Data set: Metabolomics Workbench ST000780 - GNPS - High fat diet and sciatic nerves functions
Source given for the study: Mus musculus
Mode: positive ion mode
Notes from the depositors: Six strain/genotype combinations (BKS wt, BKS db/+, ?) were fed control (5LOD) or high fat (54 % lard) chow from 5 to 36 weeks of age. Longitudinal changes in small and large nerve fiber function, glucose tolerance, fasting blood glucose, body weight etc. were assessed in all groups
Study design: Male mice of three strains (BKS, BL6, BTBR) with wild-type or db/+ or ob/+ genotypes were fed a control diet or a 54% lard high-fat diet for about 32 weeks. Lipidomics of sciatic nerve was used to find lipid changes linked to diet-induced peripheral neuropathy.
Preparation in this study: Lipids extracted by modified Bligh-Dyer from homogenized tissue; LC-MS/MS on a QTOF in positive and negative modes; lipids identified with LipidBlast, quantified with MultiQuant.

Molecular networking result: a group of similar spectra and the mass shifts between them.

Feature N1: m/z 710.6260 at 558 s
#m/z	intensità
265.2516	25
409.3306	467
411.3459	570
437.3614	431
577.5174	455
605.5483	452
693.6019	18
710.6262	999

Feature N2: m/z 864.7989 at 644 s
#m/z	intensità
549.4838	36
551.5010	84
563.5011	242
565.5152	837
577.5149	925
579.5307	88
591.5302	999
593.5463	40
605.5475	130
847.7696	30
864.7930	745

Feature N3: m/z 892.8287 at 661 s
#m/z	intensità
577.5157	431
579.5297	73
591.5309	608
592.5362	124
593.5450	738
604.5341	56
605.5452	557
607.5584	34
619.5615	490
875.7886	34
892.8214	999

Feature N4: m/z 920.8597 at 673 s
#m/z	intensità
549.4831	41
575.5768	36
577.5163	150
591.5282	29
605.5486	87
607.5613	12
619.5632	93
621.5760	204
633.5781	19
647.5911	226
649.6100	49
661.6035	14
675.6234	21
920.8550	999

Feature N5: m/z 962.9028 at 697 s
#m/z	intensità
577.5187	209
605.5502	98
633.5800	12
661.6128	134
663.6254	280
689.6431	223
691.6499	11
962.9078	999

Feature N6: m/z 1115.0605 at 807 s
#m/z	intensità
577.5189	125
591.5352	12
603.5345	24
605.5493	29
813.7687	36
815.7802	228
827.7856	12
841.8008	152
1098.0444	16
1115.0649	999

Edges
N1 to N5: +252.2769, +C18H36
N5 to N6: +152.1577, +C11H20
N2 to N5: +98.1039, +C7H14
N3 to N5: +70.0741, +C5H10
N4 to N5: +42.0432, +C3H6

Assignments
N5: Best ion formula, uncertain: C61H120NO6+.
N1: triacylglycerol; TG 40:1; C43H80O6; [M+NH4]+.
N6: Composition C72H140NO6+; not identified further. Likely class: Glycerolipids.
N2: Level 3: TG 51:1 | C54H102O6 | [M+NH4]+.
N3: Lipid: TG 53:1 (C56H106O6, [M+NH4]+).
N4: Peaks explained: 619.5632 C40H75O4+, 605.5486 C39H73O4+, 577.5163 C37H69O4+. Level 3: TG 55:1 | C58H110O6 | [M+NH4]+.
